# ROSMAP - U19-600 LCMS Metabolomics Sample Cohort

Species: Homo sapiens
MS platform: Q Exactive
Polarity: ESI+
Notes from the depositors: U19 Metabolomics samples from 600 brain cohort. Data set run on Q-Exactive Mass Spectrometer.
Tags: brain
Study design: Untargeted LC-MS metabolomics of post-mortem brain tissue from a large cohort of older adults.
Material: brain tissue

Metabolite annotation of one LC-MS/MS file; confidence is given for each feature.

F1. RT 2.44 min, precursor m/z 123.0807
123.0807[764] precursor,118.0352[45],107.0860[41],105.0703[70] C8H9+ (loss of H2O),100.0248[222],96.0893[38],96.0450[78],95.0860[344] C7H11+ (loss of CO),95.0498[163] C6H7O+ (loss of C2H4),93.0704[30],88.0238[521],84.0452[30],81.0706[180] C6H9+ (loss of C2H2O),81.0150[58],79.0549[344] C6H7+ (loss of C2H4O),79.0186[1000] C5H3O+ (loss of C3H8),70.0133[268],67.0550[203] C5H7+ (loss of C3H4O),64.9280[48],56.9656[222],55.9352[112],55.0187[29]
Result: C8H11O+; most likely C8H10O as [M+H]+. No structure assigned. Estimated probability 0.95.

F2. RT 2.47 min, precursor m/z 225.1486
225.1484[170] precursor,207.1382[412] C13H19O2+ (loss of H2O),161.1324[240] C12H17+ (loss of CH2O2 + H2O),149.0962[1000] C10H13O+ (loss of C3H8O2),143.1068[156] C8H15O2+ (loss of C5H6O),139.0755[538] C8H11O2+ (loss of C5H10O),137.0962[156] C9H13O+ (loss of C4H8O2),131.0856[153] C10H11+ (loss of C3H10O3),125.0964[227] C8H13O+,123.0806[546] C8H11O+,121.1015[384] C9H13+,119.0858[386] C9H11+,111.0808[250] C7H11O+,109.1015[177] C8H13+,109.0652[226] C7H9O+,107.0860[328] C8H11+,99.0446[382] C5H7O2+,97.0653[201] C6H9O+,95.0861[160] C7H11+,93.0705[223] C7H9+,85.0654[158] C5H9O+,81.0705[163] C6H9+
Result: Composition C13H21O3+; not identified further. Estimated probability 1.00.

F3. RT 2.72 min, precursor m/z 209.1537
193.1224[416] C12H17O2+ (loss of CH4),192.1383[305],175.1118[470] C12H15O+ (loss of CH6O),153.0911[204] C9H13O2+ (loss of C4H8),151.1118[542] C10H15O+ (loss of C3H6O),149.0599[208],147.1170[260] C11H15+ (loss of C2H6O2),135.0806[248] C9H11O+ (loss of C4H10O),133.1013[750] C10H13+ (loss of C3H8O2),127.0756[458] C7H11O2+ (loss of C6H10),125.0963[299] C8H13O+ (loss of C5H8O),123.0807[378] C8H11O+ (loss of C5H10O),113.0601[391] C6H9O2+ (loss of C7H12),107.0861[254] C8H11+,105.0703[288] C8H9+,101.0602[281] C5H9O2+,99.0809[588] C6H11O+,99.0446[1000] C5H7O2+,95.0861[226] C7H11+,93.0704[258] C7H9+,85.0654[573] C5H9O+,81.0705[234] C6H9+
Result: Composition C13H21O2+; not identified further. Estimated probability 1.00.

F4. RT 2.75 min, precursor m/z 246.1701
246.1698[54] precursor,224.9270[78],212.1362[170],211.1329[1000] C12H19O3+ (loss of H2O + NH3),194.1258[50],193.1224[447] C12H17O2+ (loss of 2 H2O + NH3),189.0910[60],183.1380[73] C11H19O2+ (loss of CH5NO2),176.9719[47],175.1117[70] C12H15O+ (loss of H9NO3),169.0860[50] C9H13O3+ (loss of C3H11NO),165.1275[124] C11H17O+ (loss of CH7NO3),147.1168[73] C11H15+ (loss of CH9NO4),125.0599[240] C7H9O2+,124.0872[268],123.0807[102] C8H11O+,121.0649[49] C8H9O+,113.0601[42] C6H9O2+,99.0445[44] C5H7O2+,95.0860[207] C7H11+,81.0705[65] C6H9+,71.0497[53] C4H7O+
Result: C12H24NO4+; most likely C12H20O4 as [M+NH4]+. No structure assigned. Estimated probability 0.99.

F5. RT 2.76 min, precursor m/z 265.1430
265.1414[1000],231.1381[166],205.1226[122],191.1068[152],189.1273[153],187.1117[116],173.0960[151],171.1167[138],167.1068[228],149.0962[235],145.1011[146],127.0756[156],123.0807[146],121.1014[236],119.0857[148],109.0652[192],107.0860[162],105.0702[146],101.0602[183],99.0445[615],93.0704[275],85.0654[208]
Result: No confident match or formula.

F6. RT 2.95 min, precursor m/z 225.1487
207.1381[1000] C13H19O2+ (loss of H2O),167.1069[236] C10H15O2+ (loss of C3H6O),165.1274[219] C11H17O+ (loss of C2H4O2),163.1117[160] C11H15O+ (loss of C2H6O2),161.9693[137],151.1117[148] C10H15O+ (loss of C3H6O2),149.0961[482] C10H13O+ (loss of C3H8O2),147.1168[176] C11H15+ (loss of C2H6O3),137.0961[244] C9H13O+ (loss of C4H8O2),125.0962[186] C8H13O+,123.0807[356] C8H11O+,121.1014[237] C9H13+,119.0858[188] C9H11+,109.1016[331] C8H13+,109.0650[191] C7H9O+,107.0860[214] C8H11+,99.0445[483] C5H7O2+,95.0860[176] C7H11+,93.0704[171] C7H9+,90.9772[144],81.0705[150] C6H9+,71.0499[230] C4H7O+
Result: Composition C13H21O3+; not identified further. Estimated probability 1.00.

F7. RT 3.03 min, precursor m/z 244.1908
244.1910[157] precursor,199.1886[144],198.1853[1000] C12H24NO+ (loss of CH2O2),193.1223[172],183.1381[84] C11H19O2+ (loss of C2H7NO),183.1016[155],176.9719[99],169.0860[361],167.1067[108] C10H15O2+ (loss of C3H11NO),147.1170[73] C11H15+ (loss of C2H11NO3),142.1228[109] C8H16NO+,135.0806[97],123.0807[130] C8H11O+,121.1012[96] C9H13+,109.0652[261] C7H9O+,107.0860[113] C8H11+,103.0394[262] C4H7O3+,99.0809[79] C6H11O+,97.0653[82] C6H9O+,85.0654[75] C5H9O+,81.0705[128] C6H9+,57.0343[98] C3H5O+
Result: Composition C13H26NO3+; not identified further. Estimated probability 0.99.

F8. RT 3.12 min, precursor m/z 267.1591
267.1571[972] precursor,251.1279[255] C14H19O4+ (loss of CH4),249.1484[263] C15H21O3+ (loss of H2O),231.1380[247] C15H19O2+ (loss of 2 H2O),209.1173[412] C12H17O3+ (loss of C3H6O),191.1068[260] C12H15O2+ (loss of C3H8O2),189.1272[295] C13H17O+ (loss of C2H6O3),173.0963[245] C12H13O+ (loss of C3H10O3),163.1118[268] C11H15O+,149.0963[314] C10H13O+,145.1013[304] C11H13+,137.0963[262] C9H13O+,127.0757[282] C7H11O2+,125.0963[318] C8H13O+,125.0599[473] C7H9O2+,123.0807[381] C8H11O+,109.0651[374] C7H9O+,107.0861[286] C8H11+,99.0446[1000] C5H7O2+,95.0861[266] C7H11+,93.0703[305] C7H9+,69.0342[485] C4H5O+
Result: Composition C15H23O4+; not identified further. Estimated probability 0.99.

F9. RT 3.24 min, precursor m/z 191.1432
191.1432[208] precursor,173.1326[462] C13H17+ (loss of H2O),173.0960[225],167.9772[239],163.1118[497] C11H15O+ (loss of C2H4),149.1328[156] C11H17+ (loss of C2H2O),149.0963[163] C10H13O+ (loss of C3H6),147.1171[223] C11H15+ (loss of C2H4O),145.1013[360] C11H13+ (loss of C2H6O),139.9822[130],135.0806[251] C9H11O+ (loss of C4H8),133.1013[1000] C10H13+ (loss of C3H6O),131.0856[436] C10H11+ (loss of C3H8O),128.0195[790],121.1014[194] C9H13+ (loss of C4H6O),119.0858[259] C9H11+ (loss of C4H8O),107.9602[200],107.0859[249] C8H11+ (loss of C5H8O),105.9634[343],105.0703[294] C8H9+ (loss of C5H10O),93.0704[216] C7H9+ (loss of C6H10O),91.0548[138] C7H7+
Result: Composition C13H19O+; not identified further. Estimated probability 0.99.

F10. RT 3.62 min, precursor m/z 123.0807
123.0807[709] precursor,100.0249[72],96.0449[28],95.0861[45] C7H11+ (loss of CO),95.0497[22],90.0202[23],88.0238[398],84.0450[63],83.0610[54],81.0706[49] C6H9+ (loss of C2H2O),79.0549[27],79.0186[1000] C5H3O+ (loss of C3H8),70.0133[268],56.9656[237]
Result: C8H11O+; most likely C8H10O as [M+H]+. No structure assigned. Estimated probability 0.99.

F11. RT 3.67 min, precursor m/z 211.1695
195.1381[87] C12H19O2+ (loss of CH4),193.1588[107] C13H21O+ (loss of H2O),175.1483[532] C13H19+ (loss of 2 H2O),150.0632[93],149.1327[172] C11H17+ (loss of C2H6O2),149.0599[905],147.1170[87] C11H15+ (loss of C2H8O2),141.0911[160] C8H13O2+ (loss of C5H10),136.1203[116],135.1170[1000] C10H15+ (loss of C3H8O2),133.1014[438] C10H13+ (loss of C3H10O2),119.0858[243],107.0860[266] C8H11+,105.0339[480],99.0446[744] C5H7O2+,97.0654[99] C6H9O+,95.0861[241] C7H11+,93.0705[320] C7H9+,83.0862[135] C6H11+,81.0705[272] C6H9+,71.0499[241] C4H7O+,67.0550[162] C5H7+
Result: C13H23O2+; most likely C13H22O2 as [M+H]+. No structure assigned. Estimated probability 0.98.

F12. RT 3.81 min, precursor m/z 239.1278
164.0787[117],163.0753[897] C10H11O2+ (loss of C3H8O2),106.0372[88],105.0339[1000] C7H5O+,59.0499[81] C3H7O+
Result: C13H19O4+; most likely C13H18O4 as [M+H]+. No structure assigned. Estimated probability 0.96.
